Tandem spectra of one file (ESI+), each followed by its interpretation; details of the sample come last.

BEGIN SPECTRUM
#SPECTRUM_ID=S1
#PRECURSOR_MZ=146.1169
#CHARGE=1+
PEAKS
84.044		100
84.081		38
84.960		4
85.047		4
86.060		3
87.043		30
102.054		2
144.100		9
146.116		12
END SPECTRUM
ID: The ion is C7H16NO2+. tR 0.3 min.
Peak formulas, by exact mass: 84.044: C4H6NO+ (C3H10O lost); 84.081: C5H10N+ (C2H6O2 lost); 87.043: C4H7O2+ (C3H9N lost); 146.116: precursor

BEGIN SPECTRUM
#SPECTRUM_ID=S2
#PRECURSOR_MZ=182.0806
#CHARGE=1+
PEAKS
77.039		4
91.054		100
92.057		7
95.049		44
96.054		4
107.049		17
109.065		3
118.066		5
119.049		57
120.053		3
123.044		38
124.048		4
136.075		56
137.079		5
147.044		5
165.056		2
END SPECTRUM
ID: Tyrosine, C9H11NO3, [M+H]+, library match (level 2). SMILES NC(Cc1ccc(O)cc1)C(=O)O. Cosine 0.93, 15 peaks. tR 0.3 min.
Peak formulas, by exact mass: 77.039: C6H5+ phenyl; 91.054: C7H7+ benzyl/tropylium; 95.049: C6H7O+ (C3H5NO2 lost); 107.049: C7H7O+ hydroxybenzyl; 109.065: C7H9O+ (C2H3NO2 lost); 118.066: C8H8N+ (CH2O2 + H2O lost); 119.049: C8H7O+ (CH5NO2 lost); 123.044: C7H7O2+ (C2H5NO lost); 136.075: C8H10NO+ tyrosine immonium; 147.044: C9H7O2+ (H2O + NH3 lost)

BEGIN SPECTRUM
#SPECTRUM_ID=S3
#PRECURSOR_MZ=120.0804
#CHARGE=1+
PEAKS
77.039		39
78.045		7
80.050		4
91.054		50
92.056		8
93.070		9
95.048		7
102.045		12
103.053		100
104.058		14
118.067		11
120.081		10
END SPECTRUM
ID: The ion is C8H10N+. tR 1.2 min.
Peak formulas, by exact mass: 77.039: C6H5+ (C2H5N lost); 80.050: C5H6N+ (C3H4 lost); 91.054: C7H7+ (CH3N lost); 93.070: C7H9+ (HCN lost); 102.045: C8H6+•; 103.053: C8H7+ (NH3 lost); 120.081: precursor

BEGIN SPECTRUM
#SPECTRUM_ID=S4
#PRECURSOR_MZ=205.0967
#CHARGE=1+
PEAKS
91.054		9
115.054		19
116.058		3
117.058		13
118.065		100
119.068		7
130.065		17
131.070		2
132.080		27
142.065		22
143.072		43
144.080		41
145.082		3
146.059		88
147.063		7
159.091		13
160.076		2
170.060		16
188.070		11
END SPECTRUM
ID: [M+H]+, C11H12N2O2, NC(Cc1c[nH]c2ccccc12)C(=O)O, Tryptophan [level 2]. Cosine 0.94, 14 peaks. tR 2.8 min.
Peak formulas, by exact mass: 91.054: C7H7+; 115.054: C9H7+ (C2H6N2O2 lost); 117.058: C8H7N+•; 118.065: C8H8N+ (C3H5NO2 lost); 130.065: C9H8N+ indolylmethyl (quinolinium); 132.080: C9H10N+ (C2H3NO2 lost); 142.065: C10H8N+ (CH5NO2 lost); 143.072: C10H9N+•; 144.080: C10H10N+ (CH3NO2 lost); 146.059: C9H8NO+ (C2H5NO lost); 159.091: C10H11N2+ tryptophan immonium; 170.060: C11H8NO+ (H2O + NH3 lost); 188.070: C11H10NO2+ (NH3 lost)

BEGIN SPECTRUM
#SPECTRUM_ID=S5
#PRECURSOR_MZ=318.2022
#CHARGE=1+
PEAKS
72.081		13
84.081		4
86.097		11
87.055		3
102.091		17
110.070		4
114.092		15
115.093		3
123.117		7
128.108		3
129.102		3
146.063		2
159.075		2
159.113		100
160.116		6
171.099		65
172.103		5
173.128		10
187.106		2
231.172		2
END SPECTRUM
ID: Likely formula C14H27N3O5 ([M+H]+, ion C14H28N3O5+). tR 3.3 min.
Peak formulas, by exact mass: 72.081: C4H10N+; 84.081: C5H10N+; 86.097: C5H12N+; 102.091: C5H12NO+; 110.070: C5H8N3+; 114.092: C6H12NO+; 123.117: C9H15+; 159.113: C7H15N2O2+; 173.128: C8H17N2O2+
Candidates for C14H27N3O5 [M+H]+, with the chance of each: Ser-Val-Leu, CC(C)CC(NC(=O)C(NC(=O)C(N)CO)C(C)C)C(=O)O: 0.08; Ser-Val-Ile, CCC(C)C(NC(=O)C(NC(=O)C(N)CO)C(C)C)C(=O)O: 0.06; Ser-Leu-Val, CC(C)CC(NC(=O)C(N)CO)C(=O)NC(C(=O)O)C(C)C: 0.04; not listed: 0.82

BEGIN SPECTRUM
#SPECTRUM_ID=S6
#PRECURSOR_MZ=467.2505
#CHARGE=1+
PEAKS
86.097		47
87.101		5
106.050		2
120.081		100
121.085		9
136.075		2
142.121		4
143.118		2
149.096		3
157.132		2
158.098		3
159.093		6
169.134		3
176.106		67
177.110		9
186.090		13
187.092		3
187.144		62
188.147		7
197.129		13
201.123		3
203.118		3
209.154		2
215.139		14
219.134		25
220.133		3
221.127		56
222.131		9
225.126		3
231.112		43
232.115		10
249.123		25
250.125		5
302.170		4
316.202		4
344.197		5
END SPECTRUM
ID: Likely formula C22H34N4O7 ([M+H]+, ion C22H35N4O7+). tR 3.5 min.
Peak formulas, by exact mass: 86.097: C5H12N+; 120.081: C8H10N+; 176.106: C11H14NO+; 186.090: C12H12NO+; 187.144: C9H19N2O2+; 215.139: C10H19N2O3+; 219.134: C9H19N2O4+; 231.112: C13H15N2O2+; 249.123: C13H17N2O3+; 316.202: C18H26N3O2+
Candidates for C22H34N4O7 [M+H]+, with the chance of each: CC(C)CC(NC(=O)C(NC(=O)C(N)Cc1ccccc1)C(C)O)C(=O)NC(CO)C(=O)O (in silico): 0.16; CCC(C)C(NC(=O)C(NC(=O)C(N)Cc1ccccc1)C(C)O)C(=O)NC(CO)C(=O)O (in silico): 0.07; not listed: 0.77

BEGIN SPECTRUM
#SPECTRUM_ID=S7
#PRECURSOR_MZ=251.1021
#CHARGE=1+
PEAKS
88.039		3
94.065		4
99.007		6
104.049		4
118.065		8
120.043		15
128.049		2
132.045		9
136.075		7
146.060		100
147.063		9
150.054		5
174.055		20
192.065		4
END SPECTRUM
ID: [M+H]+ of C12H14N2O4; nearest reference CC(=O)NC(CC(=O)c1ccccc1N)C(=O)O, or a close isomer. tR 3.6 min.
Peak formulas, by exact mass: 88.039: C3H6NO2+; 94.065: C6H8N+; 99.007: C4H3O3+; 104.049: C7H6N+; 120.043: C7H6NO+; 132.045: C8H6NO+; 136.075: C8H10NO+; 146.060: C9H8NO+; 174.055: C10H8NO2+ (C2H7NO2 lost); 192.065: C10H10NO3+ (C2H5NO lost)

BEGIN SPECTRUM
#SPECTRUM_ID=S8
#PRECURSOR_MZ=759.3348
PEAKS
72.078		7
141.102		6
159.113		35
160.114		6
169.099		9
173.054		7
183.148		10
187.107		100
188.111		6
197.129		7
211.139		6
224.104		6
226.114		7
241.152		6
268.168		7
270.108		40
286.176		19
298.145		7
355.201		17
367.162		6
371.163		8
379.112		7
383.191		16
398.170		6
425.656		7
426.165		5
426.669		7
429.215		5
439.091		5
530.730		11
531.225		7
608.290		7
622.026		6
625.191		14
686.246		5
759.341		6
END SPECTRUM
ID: Not annotated. tR 3.6 min.

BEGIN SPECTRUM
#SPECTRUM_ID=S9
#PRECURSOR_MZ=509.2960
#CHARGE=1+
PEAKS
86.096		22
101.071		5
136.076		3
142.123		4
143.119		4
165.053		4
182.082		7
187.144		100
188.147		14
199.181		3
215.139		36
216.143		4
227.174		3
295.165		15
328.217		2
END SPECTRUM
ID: Likely formula C25H40N4O7 ([M+H]+, ion C25H41N4O7+). Class: Polypeptides. tR 3.7 min.
Peak formulas, by exact mass: 86.096: C5H12N+; 101.071: C4H9N2O+; 142.123: C8H16NO+; 182.082: C9H12NO3+; 187.144: C9H19N2O2+; 215.139: C10H19N2O3+; 295.165: C15H23N2O4+
Candidates for C25H40N4O7 [M+H]+, with the chance of each: CCC(C)C(NC(=O)C(N)C(C)O)C(=O)NC(CC(C)C)C(=O)NC(Cc1ccc(O)cc1)C(=O)O (in silico): 0.07; CC(C)CC(NC(=O)C(CC(C)C)NC(=O)C(N)C(C)O)C(=O)NC(Cc1ccc(O)cc1)C(=O)O (in silico): 0.04; not listed: 0.89

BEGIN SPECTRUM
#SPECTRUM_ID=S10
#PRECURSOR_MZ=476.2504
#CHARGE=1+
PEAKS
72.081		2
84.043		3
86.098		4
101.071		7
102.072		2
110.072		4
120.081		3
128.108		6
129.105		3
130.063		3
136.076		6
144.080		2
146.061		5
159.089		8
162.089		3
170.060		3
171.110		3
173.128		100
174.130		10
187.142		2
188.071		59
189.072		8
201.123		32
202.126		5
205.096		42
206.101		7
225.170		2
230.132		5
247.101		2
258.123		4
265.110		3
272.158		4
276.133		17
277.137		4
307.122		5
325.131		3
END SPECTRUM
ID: Likely formula C23H33N5O6 ([M+H]+, ion C23H34N5O6+). tR 3.7 min.
Peak formulas, by exact mass: 101.071: C4H9N2O+; 136.076: C8H10NO+; 173.128: C8H17N2O2+; 188.071: C11H10NO2+; 201.123: C9H17N2O3+; 205.096: C11H13N2O2+; 258.123: C14H16N3O2+; 276.133: C14H18N3O3+
Candidates for C23H33N5O6 [M+H]+, with the chance of each: CC(C)CC(NC(=O)C(N)CO)C(=O)NC(C)C(=O)NC(Cc1c[nH]c2ccccc12)C(=O)O (in silico): 0.08; CCC(C)C(NC(=O)C(N)CO)C(=O)NC(C)C(=O)NC(Cc1c[nH]c2ccccc12)C(=O)O (in silico): 0.03; not listed: 0.89

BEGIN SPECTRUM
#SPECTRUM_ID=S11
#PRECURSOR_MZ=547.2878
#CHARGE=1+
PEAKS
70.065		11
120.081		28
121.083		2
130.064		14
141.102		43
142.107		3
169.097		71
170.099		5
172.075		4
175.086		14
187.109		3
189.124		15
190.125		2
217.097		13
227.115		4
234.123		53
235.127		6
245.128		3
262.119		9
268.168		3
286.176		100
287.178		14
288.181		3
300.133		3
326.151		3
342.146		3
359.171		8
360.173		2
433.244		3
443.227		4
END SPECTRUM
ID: Likely formula C26H38N6O7 ([M+H]+, ion C26H39N6O7+). tR 3.8 min.
Peak formulas, by exact mass: 70.065: C4H8N+; 120.081: C8H10N+; 130.064: C9H8N+; 141.102: C7H13N2O+; 169.097: C8H13N2O2+; 172.075: C11H10NO+; 175.086: C10H11N2O+; 189.124: C8H17N2O3+; 217.097: C12H13N2O2+; 234.123: C12H16N3O2+; 286.176: C13H24N3O4+; 359.171: C18H23N4O4+
Candidates for C26H38N6O7 [M+H]+, with the chance of each: CC(NC(=O)C1CCCN1C(=O)C(Cc1ccccc1)NC(=O)C(N)CC(N)=O)C(=O)NC(C(=O)O)C(C)C (in silico): 0.23; not listed: 0.77

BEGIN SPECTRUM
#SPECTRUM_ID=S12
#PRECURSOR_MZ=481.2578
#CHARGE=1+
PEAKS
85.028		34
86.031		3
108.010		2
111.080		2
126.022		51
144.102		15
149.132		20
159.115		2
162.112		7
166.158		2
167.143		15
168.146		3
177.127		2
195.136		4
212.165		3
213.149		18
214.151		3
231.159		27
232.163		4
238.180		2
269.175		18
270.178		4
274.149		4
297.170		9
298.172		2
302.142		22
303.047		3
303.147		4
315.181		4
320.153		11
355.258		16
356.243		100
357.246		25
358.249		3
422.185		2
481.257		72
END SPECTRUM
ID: Likely formula C21H40N2O8S ([M+H]+, ion C21H41N2O8S+). tR 4.1 min.
Peak formulas, by exact mass: 85.028: C4H5O2+; 126.022: C2H8NO3S+; 144.102: C7H14NO2+; 149.132: C11H17+; 162.112: C7H16NO3+; 167.143: C11H19O+; 213.149: C12H21O3+; 231.159: C12H23O4+; 269.175: C15H25O4+; 297.170: C16H25O5+; 302.142: C14H24NO4S+; 320.153: C14H26NO5S+; 355.258: C19H35N2O4+; 356.243: C19H34NO5+; 481.257: precursor
Candidates for C21H40N2O8S [M+H]+, with the chance of each: C[N+](C)(C)CC(CC(=O)[O-])OC(=O)CCCCCCCCCCC(=O)NCCS(=O)(=O)O (in silico): 0.22; not listed: 0.78

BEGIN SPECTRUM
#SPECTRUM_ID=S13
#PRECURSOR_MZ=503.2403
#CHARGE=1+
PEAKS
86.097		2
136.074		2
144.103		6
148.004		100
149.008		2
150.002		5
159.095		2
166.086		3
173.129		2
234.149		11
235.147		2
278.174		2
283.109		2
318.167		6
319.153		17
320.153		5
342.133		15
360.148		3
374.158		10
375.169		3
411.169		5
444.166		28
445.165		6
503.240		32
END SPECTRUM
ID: Likely formula C21H40N2O8S ([M+Na]+, ion C21H40N2NaO8S+). tR 4.1 min.
Peak formulas, by exact mass: 148.004: C2H7NNaO3S+; 150.002: C3H4NO6+; 234.149: C14H20NO2+; 319.153: C18H23O5+; 320.153: C14H26NO5S+; 342.133: C14H25NNaO5S+; 444.166: C18H31NNaO8S+ (C3H9N lost); 503.240: precursor
Candidates for C21H40N2O8S [M+Na]+, with the chance of each: C[N+](C)(C)CC(CC(=O)[O-])OC(=O)CCCCCCCCCCC(=O)NCCS(=O)(=O)O (in silico): 0.22; not listed: 0.78

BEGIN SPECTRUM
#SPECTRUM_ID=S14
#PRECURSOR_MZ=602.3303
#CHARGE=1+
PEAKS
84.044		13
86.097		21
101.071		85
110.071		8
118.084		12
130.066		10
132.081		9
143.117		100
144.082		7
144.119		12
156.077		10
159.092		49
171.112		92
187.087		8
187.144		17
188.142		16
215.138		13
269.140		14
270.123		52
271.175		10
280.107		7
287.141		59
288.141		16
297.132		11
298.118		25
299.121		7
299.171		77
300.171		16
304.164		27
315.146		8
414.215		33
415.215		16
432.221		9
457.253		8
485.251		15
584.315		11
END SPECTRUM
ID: Likely formula C29H43N7O7 ([M+H]+, ion C29H44N7O7+). tR 4.1 min.
Peak formulas, by exact mass: 84.044: C4H6NO+; 86.097: C5H12N+; 101.071: C4H9N2O+; 110.071: C5H8N3+; 132.081: C9H10N+; 143.117: C7H15N2O+; 156.077: C6H10N3O2+; 159.092: C10H11N2+; 171.112: C8H15N2O2+; 187.087: C11H11N2O+; 187.144: C9H19N2O2+; 215.138: C10H19N2O3+; 269.140: C15H17N4O+; 270.123: C15H16N3O2+; 271.175: C12H23N4O3+; 280.107: C16H14N3O2+; 287.141: C19H17N3+•; 288.141: C9H18N7O4+; 298.118: C16H16N3O3+; 299.171: C13H23N4O4+; 300.171: C19H24O3+•; 414.215: C23H30N2O5+•; 415.215: C16H29N7O6+•; 457.253: C23H33N6O4+
Candidates for C29H43N7O7 [M+H]+, with the chance of each: CC(C)CC(NC(=O)CN)C(=O)NC(CCC(N)=O)C(=O)NC(Cc1c[nH]c2ccccc12)C(=O)NC(C(=O)O)C(C)C (in silico): 0.07; CCC(C)C(NC(=O)CN)C(=O)NC(CCC(N)=O)C(=O)NC(Cc1c[nH]c2ccccc12)C(=O)NC(C(=O)O)C(C)C (in silico): 0.05; not listed: 0.88

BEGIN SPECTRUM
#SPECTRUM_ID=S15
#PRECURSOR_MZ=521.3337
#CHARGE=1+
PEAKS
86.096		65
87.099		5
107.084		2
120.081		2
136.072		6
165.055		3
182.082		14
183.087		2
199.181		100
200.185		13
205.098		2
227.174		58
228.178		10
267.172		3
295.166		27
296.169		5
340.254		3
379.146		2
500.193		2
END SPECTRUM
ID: Likely formula C27H44N4O6 ([M+H]+, ion C27H45N4O6+). Class: Polypeptides. tR 4.1 min.
Peak formulas, by exact mass: 86.096: C5H12N+; 136.072: C3H10N3O3+; 199.181: C11H23N2O+; 227.174: C12H23N2O2+

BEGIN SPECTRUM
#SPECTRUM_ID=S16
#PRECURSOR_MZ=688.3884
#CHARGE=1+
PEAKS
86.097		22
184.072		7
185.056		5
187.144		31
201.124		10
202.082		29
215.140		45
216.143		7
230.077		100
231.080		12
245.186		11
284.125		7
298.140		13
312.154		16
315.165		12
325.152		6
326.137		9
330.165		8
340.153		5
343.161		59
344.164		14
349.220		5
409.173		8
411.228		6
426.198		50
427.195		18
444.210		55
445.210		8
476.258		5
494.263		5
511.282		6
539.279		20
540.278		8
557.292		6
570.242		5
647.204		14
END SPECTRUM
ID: Likely formula C30H53N7O11 ([M+H]+, ion C30H54N7O11+). tR 4.1 min.
Peak formulas, by exact mass: 86.097: C5H12N+; 184.072: C7H10N3O3+; 187.144: C9H19N2O2+; 201.124: C9H17N2O3+; 202.082: C7H12N3O4+; 215.140: C13H17N3+•; 245.186: C12H25N2O3+; 284.125: C13H14N7O+; 312.154: C14H22N3O5+; 326.137: C19H20NO4+; 340.153: C20H22NO4+; 343.161: C14H23N4O6+; 427.195: C21H31O9+; 476.258: C21H38N3O9+; 494.263: C28H36N3O5+; 539.279: C21H41N5O11+•; 557.292: C24H41N6O9+

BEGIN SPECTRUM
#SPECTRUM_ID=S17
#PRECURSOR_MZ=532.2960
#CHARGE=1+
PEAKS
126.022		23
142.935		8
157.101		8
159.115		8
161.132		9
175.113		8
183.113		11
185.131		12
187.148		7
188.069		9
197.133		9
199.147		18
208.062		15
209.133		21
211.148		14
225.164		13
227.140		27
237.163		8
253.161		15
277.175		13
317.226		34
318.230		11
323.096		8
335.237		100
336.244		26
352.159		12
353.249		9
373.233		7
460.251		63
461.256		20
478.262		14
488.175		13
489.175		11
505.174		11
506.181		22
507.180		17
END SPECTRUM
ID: Likely formula C26H45NO8S ([M+H]+, ion C26H46NO8S+). tR 4.2 min.
Peak formulas, by exact mass: 126.022: C2H8NO3S+; 157.101: C12H13+; 161.132: C12H17+; 185.131: C14H17+; 187.148: C14H19+; 199.147: C15H19+; 208.062: C7H14NO4S+; 211.148: C16H19+; 225.164: C17H21+; 237.163: C18H21+; 253.161: C15H25OS+; 317.226: C24H29+; 335.237: C24H31O+; 336.244: C24H32O+•; 353.249: C21H37O2S+; 460.251: C26H38NO4S+ (H8O4 lost); 478.262: C26H40NO5S+ (3 H2O lost)
Candidates for C26H45NO8S [M+H]+, with the chance of each: CC(CCC(=O)NCCS(=O)(=O)O)C1CCC2(O)C3C(O)CC4CC(O)CC(O)C4(C)C3CCC12C: 0.04; CC(CCC(=O)NCCS(=O)(=O)O)C1CCC2C3C(O)C(O)C4CC(O)CCC4(C)C3CC(O)C12C (in silico): 0.03; CC(CCC(=O)NCCS(=O)(=O)O)C1CCC2C3C(O)CC4CC(O)CC(O)C4(C)C3CC(O)C12C (in silico): 0.03; not listed: 0.90

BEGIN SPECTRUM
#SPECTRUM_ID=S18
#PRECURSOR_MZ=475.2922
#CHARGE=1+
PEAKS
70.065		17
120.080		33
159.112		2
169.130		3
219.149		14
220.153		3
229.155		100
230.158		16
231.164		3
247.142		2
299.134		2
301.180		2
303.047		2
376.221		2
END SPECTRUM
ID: The ion is C25H39N4O5+. tR 4.2 min.
Peak formulas, by exact mass: 70.065: C4H8N+; 120.080: C8H10N+; 219.149: C13H19N2O+; 229.155: C11H21N2O3+

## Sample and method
Sample origin: Acinonyx jubatus
Mass spectrometer: maXis
Study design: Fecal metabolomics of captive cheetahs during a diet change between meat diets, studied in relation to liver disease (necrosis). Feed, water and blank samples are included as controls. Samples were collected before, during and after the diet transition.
This injection: time: Day 7; health: healthy; material: feces; treatment: diet change to new meat diet; method: C18 positive ESI maXis
Title: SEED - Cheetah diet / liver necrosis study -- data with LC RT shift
